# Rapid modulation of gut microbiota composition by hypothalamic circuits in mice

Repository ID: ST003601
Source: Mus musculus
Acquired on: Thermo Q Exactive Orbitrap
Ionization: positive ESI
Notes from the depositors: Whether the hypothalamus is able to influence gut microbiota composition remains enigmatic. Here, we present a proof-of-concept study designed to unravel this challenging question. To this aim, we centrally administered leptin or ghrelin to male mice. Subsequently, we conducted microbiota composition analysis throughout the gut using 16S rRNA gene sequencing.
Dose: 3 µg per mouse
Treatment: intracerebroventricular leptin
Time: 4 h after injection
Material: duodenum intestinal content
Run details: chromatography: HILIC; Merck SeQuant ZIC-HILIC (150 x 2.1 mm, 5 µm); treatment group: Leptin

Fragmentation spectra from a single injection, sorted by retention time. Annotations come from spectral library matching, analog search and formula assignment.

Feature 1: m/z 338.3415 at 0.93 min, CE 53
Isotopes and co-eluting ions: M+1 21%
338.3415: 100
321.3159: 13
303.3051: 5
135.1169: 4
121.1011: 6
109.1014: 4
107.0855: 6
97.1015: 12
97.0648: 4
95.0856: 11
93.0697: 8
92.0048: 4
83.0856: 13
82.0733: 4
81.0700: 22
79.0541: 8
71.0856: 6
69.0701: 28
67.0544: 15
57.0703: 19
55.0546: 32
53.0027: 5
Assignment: Composition C22H44NO+; not identified further. Class: Fatty Acyls.
Assigned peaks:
53.0027 = C3HO+
55.0546 = C4H7+
57.0703 = C4H9+
67.0544 = C5H7+
69.0701 = C5H9+
71.0856 = C5H11+
79.0541 = C6H7+
81.0700 = C6H9+
83.0856 = C6H11+
93.0697 = C7H9+
95.0856 = C7H11+
97.0648 = C6H9O+
97.1015 = C7H13+
107.0855 = C8H11+
109.1014 = C8H13+
121.1011 = C9H13+
135.1169 = C10H15+
303.3051 = C22H39+ (loss of H2O + NH3)
321.3159 = C22H41O+ (loss of NH3)
338.3415 = precursor

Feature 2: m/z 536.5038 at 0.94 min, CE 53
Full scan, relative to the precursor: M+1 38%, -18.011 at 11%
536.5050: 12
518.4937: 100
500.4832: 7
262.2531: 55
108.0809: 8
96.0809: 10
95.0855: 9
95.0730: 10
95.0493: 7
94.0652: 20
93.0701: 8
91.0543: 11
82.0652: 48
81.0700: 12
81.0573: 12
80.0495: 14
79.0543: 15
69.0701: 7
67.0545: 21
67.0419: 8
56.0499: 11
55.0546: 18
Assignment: Likely formula C34H65NO3 ([M+H]+, ion C34H66NO3+). Class: Sphingolipids.
Assigned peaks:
55.0546 = C4H7+
56.0499 = C3H6N+
67.0545 = C5H7+
69.0701 = C5H9+
79.0543 = C6H7+
80.0495 = C5H6N+
81.0700 = C6H9+
82.0652 = C5H8N+
91.0543 = C7H7+
93.0701 = C7H9+
94.0652 = C6H8N+
95.0493 = C6H7O+
95.0855 = C7H11+
96.0809 = C6H10N+
108.0809 = C7H10N+
262.2531 = C18H32N+
500.4832 = C34H62NO+ (loss of 2 H2O)
518.4937 = C34H64NO2+ (loss of H2O)
536.5050 = precursor

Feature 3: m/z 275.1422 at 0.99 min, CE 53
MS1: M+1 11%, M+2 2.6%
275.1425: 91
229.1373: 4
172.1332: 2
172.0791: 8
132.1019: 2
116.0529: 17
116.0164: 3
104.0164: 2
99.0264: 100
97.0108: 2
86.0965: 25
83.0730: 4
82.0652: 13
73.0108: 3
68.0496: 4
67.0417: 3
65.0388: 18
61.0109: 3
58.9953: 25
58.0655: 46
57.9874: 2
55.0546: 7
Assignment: Likely formula C12H22N2O3S ([M+H]+, ion C12H23N2O3S+). Class: Carboxylic acids and derivatives.
Assigned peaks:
55.0546 = C4H7+
58.0655 = C3H8N+
58.9953 = C2H3S+
65.0388 = C5H5+
68.0496 = C4H6N+
82.0652 = C5H8N+
86.0965 = C5H12N+
99.0264 = C5H7S+
116.0529 = C5H10NS+
172.0791 = C8H14NOS+
275.1425 = precursor
Structure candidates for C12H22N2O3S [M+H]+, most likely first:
CCC(C)C(NC(=O)C1CSC(C)(C)N1)C(=O)O (in silico), p=12%
CC(C)CC(NC(=O)C1CSC(C)(C)N1)C(=O)O (in silico), p=6%
other, p=82%

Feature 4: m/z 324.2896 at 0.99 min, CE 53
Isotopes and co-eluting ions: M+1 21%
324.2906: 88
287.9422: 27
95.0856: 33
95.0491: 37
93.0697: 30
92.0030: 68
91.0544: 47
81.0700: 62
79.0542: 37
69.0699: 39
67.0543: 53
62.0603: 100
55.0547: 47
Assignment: Level 3: NAE 18:2 | C20H37NO2 | [M+H]+. Double-bond position and branching are not determined.
Assigned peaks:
55.0547 = C4H7+
62.0603 = C2H8NO+
67.0543 = C5H7+
69.0699 = C5H9+
79.0542 = C6H7+
81.0700 = C6H9+
91.0544 = C7H7+
93.0697 = C7H9+
95.0491 = C6H7O+
95.0856 = C7H11+
324.2906 = precursor

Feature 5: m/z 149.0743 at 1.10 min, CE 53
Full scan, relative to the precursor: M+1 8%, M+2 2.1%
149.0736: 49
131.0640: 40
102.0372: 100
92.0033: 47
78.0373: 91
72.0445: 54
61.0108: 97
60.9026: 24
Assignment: Composition C5H13N2OS+; not identified further. Class: Carboxylic acids and derivatives.
Assigned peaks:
61.0108 = C2H5S+ (loss of C3H8N2O)
72.0445 = C3H6NO+ (loss of C2H7NS)
78.0373 = C2H8NS+ (loss of C3H5NO)
102.0372 = C4H8NS+ (loss of CH5NO)
131.0640 = C5H11N2S+ (loss of H2O)
149.0736 = precursor

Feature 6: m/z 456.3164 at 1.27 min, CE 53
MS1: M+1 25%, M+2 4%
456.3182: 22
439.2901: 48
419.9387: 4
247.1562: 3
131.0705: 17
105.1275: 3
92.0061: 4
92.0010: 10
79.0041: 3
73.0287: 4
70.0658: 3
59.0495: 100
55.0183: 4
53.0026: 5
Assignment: Best ion formula, uncertain: C21H46NO9+.
Assigned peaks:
53.0026 = C3HO+
59.0495 = C3H7O+
73.0287 = C3H5O2+
131.0705 = C6H11O3+
439.2901 = C21H43O9+ (loss of NH3)
456.3182 = precursor
Structure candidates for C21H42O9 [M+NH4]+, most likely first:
CC(O)COC(C)COC(C)COC(C)COC(C)COC(C)COCCC(=O)O, p=7%
CCCCOCCOCCOCCOCCOCCOCCOCCC(=O)OCC, p=4%
other, p=89%

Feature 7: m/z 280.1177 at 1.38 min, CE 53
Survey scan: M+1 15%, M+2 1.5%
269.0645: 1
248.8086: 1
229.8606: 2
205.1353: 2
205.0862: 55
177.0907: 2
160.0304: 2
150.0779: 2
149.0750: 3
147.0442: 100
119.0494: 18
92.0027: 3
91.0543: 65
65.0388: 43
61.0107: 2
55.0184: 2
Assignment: Best ion formula, uncertain: C14H18NO5+. This ion alone may not settle the call.
Assigned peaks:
65.0388 = C5H5+
91.0543 = C7H7+
119.0494 = C8H7O+
147.0442 = C9H7O2+
205.0862 = C12H13O3+ (loss of C2H5NO2)

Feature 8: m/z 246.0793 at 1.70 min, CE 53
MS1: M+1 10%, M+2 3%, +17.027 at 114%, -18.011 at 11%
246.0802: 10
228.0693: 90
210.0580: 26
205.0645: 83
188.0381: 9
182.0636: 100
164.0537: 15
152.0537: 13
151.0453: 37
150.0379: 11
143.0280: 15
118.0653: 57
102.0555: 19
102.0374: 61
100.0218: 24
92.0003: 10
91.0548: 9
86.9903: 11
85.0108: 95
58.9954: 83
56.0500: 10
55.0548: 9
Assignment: Best ion formula, uncertain: C10H16NO4S+. This ion alone may not settle the call.
Assigned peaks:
55.0548 = C4H7+
56.0500 = C3H6N+
58.9954 = C2H3S+
85.0108 = C4H5S+
86.9903 = C3H3OS+
91.0548 = C7H7+
100.0218 = C4H6NS+
102.0374 = C4H8NS+
102.0555 = C4H8NO2+
118.0653 = C8H8N+
150.0379 = C8H8NS+ (loss of C2H8O4)
151.0453 = C8H9NS+•
152.0537 = C8H10NS+ (loss of C2H6O4)
164.0537 = C9H10NS+ (loss of CH6O4)
182.0636 = C9H12NOS+ (loss of CH2O2 + H2O)
188.0381 = C7H10NO3S+ (loss of C3H6O)
210.0580 = C10H12NO2S+ (loss of 2 H2O)
228.0693 = C10H14NO3S+ (loss of H2O)
246.0802 = precursor

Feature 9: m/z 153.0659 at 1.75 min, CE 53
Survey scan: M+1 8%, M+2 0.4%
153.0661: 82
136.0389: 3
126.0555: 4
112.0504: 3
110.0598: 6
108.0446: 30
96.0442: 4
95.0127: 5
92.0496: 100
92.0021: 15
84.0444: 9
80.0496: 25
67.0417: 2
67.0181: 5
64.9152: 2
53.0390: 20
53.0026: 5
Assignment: C7H8N2O2, [M+H]+: O=c1ccn(C)cc1C(=N)O or an isomer (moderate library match). (Organoheterocyclic compounds / Pyridines and derivatives).
Assigned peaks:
53.0026 = C3HO+
53.0390 = C4H5+
67.0181 = C4H3O+ (loss of C3H6N2O)
80.0496 = C5H6N+ (loss of C2H3NO2)
84.0444 = C4H6NO+ (loss of C3H3NO)
92.0496 = C6H6N+ (loss of CH3NO2)
95.0127 = C5H3O2+ (loss of C2H6N2)
108.0446 = C6H6NO+ (loss of CH3NO)
136.0389 = C7H6NO2+ (loss of NH3)
153.0661 = precursor

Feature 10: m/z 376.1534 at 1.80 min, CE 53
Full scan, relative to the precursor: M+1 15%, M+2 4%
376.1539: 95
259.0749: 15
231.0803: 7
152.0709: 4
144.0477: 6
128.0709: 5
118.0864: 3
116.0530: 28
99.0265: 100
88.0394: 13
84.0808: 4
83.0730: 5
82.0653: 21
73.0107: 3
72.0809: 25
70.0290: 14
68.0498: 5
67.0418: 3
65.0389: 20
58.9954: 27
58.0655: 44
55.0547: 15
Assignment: C15H26N3O6S+ fits the precursor and fragments; [M+H]+ of C15H25N3O6S. Structure not assigned.
Assigned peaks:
55.0547 = C4H7+
58.0655 = C3H8N+
58.9954 = C2H3S+
65.0389 = C5H5+
68.0498 = C4H6N+
70.0290 = C3H4NO+
72.0809 = C4H10N+
82.0653 = C5H8N+
84.0808 = C5H10N+
88.0394 = C3H6NO2+
99.0265 = C5H7S+
116.0530 = C5H10NS+
128.0709 = C6H10NO2+
144.0477 = C6H10NOS+
231.0803 = C9H15N2O3S+
259.0749 = C10H15N2O4S+
376.1539 = precursor

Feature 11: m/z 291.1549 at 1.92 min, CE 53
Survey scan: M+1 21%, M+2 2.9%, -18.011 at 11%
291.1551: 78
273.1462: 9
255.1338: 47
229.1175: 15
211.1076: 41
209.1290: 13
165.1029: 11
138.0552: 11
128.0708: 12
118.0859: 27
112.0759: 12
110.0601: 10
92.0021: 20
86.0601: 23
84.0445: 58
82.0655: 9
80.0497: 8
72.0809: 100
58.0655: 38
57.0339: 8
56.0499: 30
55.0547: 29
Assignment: Best ion formula, uncertain: C12H23N2O6+.
Assigned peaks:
55.0547 = C4H7+
56.0499 = C3H6N+
57.0339 = C3H5O+
58.0655 = C3H8N+
72.0809 = C4H10N+
80.0497 = C5H6N+
82.0655 = C5H8N+
84.0445 = C4H6NO+
86.0601 = C4H8NO+
110.0601 = C6H8NO+
112.0759 = C6H10NO+
118.0859 = C5H12NO2+
128.0708 = C6H10NO2+
138.0552 = C7H8NO2+
165.1029 = C9H13N2O+
209.1290 = C11H17N2O2+ (loss of CH6O4)
211.1076 = C10H15N2O3+ (loss of C2H8O3)
255.1338 = C12H19N2O4+ (loss of 2 H2O)
291.1551 = precursor

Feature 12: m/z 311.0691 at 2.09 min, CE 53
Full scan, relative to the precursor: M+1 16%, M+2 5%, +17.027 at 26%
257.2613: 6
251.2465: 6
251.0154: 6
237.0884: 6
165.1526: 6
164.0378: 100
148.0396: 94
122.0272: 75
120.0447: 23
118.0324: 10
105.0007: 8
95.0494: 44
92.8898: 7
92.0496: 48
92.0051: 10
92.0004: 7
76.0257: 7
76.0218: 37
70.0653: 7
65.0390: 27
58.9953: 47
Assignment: Likely formula C13H14N2O5S ([M+H]+, ion C13H15N2O5S+).
Assigned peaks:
58.9953 = C2H3S+
65.0390 = C5H5+
70.0653 = C4H8N+
76.0218 = C2H6NS+
92.0496 = C6H6N+
95.0494 = C6H7O+
105.0007 = C3H5O2S+
118.0324 = C4H8NOS+
120.0447 = C7H6NO+
122.0272 = C3H8NO2S+
148.0396 = C8H6NO2+
164.0378 = C5H10NO3S+

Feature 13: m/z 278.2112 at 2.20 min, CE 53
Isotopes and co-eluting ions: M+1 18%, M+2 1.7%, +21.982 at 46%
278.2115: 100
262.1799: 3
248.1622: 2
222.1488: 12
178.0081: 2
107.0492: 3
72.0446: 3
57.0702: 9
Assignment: Likely formula C17H27NO2 ([M+H]+, ion C17H28NO2+).
Assigned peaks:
57.0702 = C4H9+
72.0446 = C3H6NO+
107.0492 = C7H7O+
222.1488 = C13H20NO2+ (loss of C4H8)
262.1799 = C16H24NO2+ (loss of CH4)
278.2115 = precursor

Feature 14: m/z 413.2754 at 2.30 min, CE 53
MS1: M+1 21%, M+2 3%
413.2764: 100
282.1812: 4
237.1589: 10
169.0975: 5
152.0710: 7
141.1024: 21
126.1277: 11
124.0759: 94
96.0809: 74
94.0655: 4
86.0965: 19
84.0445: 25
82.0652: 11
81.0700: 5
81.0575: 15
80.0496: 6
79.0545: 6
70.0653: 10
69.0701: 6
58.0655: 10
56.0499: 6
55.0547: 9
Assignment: Best formula C20H36N4O5 as [M+H]+; not identified further.
Assigned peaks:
55.0547 = C4H7+
56.0499 = C3H6N+
58.0655 = C3H8N+
69.0701 = C5H9+
70.0653 = C4H8N+
79.0545 = C6H7+
80.0496 = C5H6N+
81.0700 = C6H9+
82.0652 = C5H8N+
84.0445 = C4H6NO+
86.0965 = C5H12N+
94.0655 = C6H8N+
96.0809 = C6H10N+
124.0759 = C7H10NO+
126.1277 = C8H16N+
141.1024 = C7H13N2O+
152.0710 = C8H10NO2+
169.0975 = C8H13N2O2+
282.1812 = C14H24N3O3+
413.2764 = precursor

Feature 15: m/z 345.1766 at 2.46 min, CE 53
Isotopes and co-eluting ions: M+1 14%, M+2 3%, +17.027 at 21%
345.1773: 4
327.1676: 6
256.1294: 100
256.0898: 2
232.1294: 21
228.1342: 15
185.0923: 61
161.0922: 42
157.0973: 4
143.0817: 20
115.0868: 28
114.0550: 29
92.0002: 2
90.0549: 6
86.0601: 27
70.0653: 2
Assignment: Composition C14H25N4O6+; not identified further. Class: Polypeptides.
Assigned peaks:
86.0601 = C4H8NO+
90.0549 = C3H8NO2+
114.0550 = C5H8NO2+
115.0868 = C5H11N2O+
143.0817 = C6H11N2O2+
161.0922 = C6H13N2O3+
185.0923 = C8H13N2O3+
228.1342 = C10H18N3O3+
232.1294 = C9H18N3O4+
256.1294 = C11H18N3O4+ (loss of C3H7NO2)
327.1676 = C14H23N4O5+ (loss of H2O)
345.1773 = precursor

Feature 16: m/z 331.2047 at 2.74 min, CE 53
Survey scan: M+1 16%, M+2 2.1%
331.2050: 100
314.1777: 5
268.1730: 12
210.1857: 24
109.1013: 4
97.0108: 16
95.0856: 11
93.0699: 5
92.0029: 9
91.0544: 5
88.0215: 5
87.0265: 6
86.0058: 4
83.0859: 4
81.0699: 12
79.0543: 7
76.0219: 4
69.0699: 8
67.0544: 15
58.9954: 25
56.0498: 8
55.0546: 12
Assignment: Likely formula C16H30N2O3S ([M+H]+, ion C16H31N2O3S+).
Assigned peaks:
55.0546 = C4H7+
56.0498 = C3H6N+
58.9954 = C2H3S+
67.0544 = C5H7+
69.0699 = C5H9+
76.0219 = C2H6NS+
79.0543 = C6H7+
81.0699 = C6H9+
83.0859 = C6H11+
86.0058 = C3H4NS+
87.0265 = C4H7S+
88.0215 = C3H6NS+
91.0544 = C7H7+
93.0699 = C7H9+
95.0856 = C7H11+
97.0108 = C5H5S+
109.1013 = C8H13+
210.1857 = C13H24NO+
268.1730 = C15H26NOS+ (loss of CH5NO2)
331.2050 = precursor

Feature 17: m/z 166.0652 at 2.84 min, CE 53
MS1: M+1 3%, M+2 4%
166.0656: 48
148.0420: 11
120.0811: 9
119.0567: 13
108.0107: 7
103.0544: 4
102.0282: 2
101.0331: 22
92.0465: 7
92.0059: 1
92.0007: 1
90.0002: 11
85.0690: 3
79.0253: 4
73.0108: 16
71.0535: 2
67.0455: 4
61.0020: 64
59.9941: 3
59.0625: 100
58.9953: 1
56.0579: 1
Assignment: Unassigned.

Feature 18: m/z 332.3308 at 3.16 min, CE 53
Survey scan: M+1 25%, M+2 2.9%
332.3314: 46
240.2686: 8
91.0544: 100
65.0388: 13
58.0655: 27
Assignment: Composition C23H42N+; not identified further. Class: Benzene and substituted derivatives.
Assigned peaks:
58.0655 = C3H8N+
65.0388 = C5H5+
91.0544 = C7H7+
240.2686 = C16H34N+ (loss of C7H8)
332.3314 = precursor

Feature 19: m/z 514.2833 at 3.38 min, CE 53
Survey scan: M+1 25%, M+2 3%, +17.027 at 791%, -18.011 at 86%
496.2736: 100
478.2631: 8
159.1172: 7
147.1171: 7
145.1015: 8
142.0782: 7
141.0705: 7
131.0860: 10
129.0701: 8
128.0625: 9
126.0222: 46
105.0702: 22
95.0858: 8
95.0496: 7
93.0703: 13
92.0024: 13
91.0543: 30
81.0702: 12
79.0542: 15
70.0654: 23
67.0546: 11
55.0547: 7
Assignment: Best ion formula, uncertain: C26H44NO7S+.
Assigned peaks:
55.0547 = C4H7+
67.0546 = C5H7+
70.0654 = C4H8N+
79.0542 = C6H7+
81.0702 = C6H9+
91.0543 = C7H7+
93.0703 = C7H9+
95.0496 = C6H7O+
95.0858 = C7H11+
105.0702 = C8H9+
126.0222 = C2H8NO3S+
129.0701 = C10H9+
131.0860 = C10H11+
141.0705 = C11H9+
145.1015 = C11H13+
147.1171 = C11H15+
159.1172 = C12H15+
478.2631 = C26H40NO5S+ (loss of 2 H2O)
496.2736 = C26H42NO6S+ (loss of H2O)

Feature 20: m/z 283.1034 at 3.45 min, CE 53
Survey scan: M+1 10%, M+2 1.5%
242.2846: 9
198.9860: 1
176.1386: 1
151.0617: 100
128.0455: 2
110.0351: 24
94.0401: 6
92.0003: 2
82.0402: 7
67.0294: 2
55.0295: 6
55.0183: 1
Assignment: Putatively 1-Methylinosine (C11H14N4O5, [M+H]+): Cn1cnc2c(ncn2C2OC(CO)C(O)C2O)c1=O Regioisomers cannot be ruled out by MS2.
Assigned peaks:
55.0183 = C3H3O+
55.0295 = C2H3N2+
82.0402 = C3H4N3+
94.0401 = C4H4N3+
110.0351 = C4H4N3O+
128.0455 = C4H6N3O2+
151.0617 = C6H7N4O+ (piece *n1cnc2c(=O)n(C)cnc21)
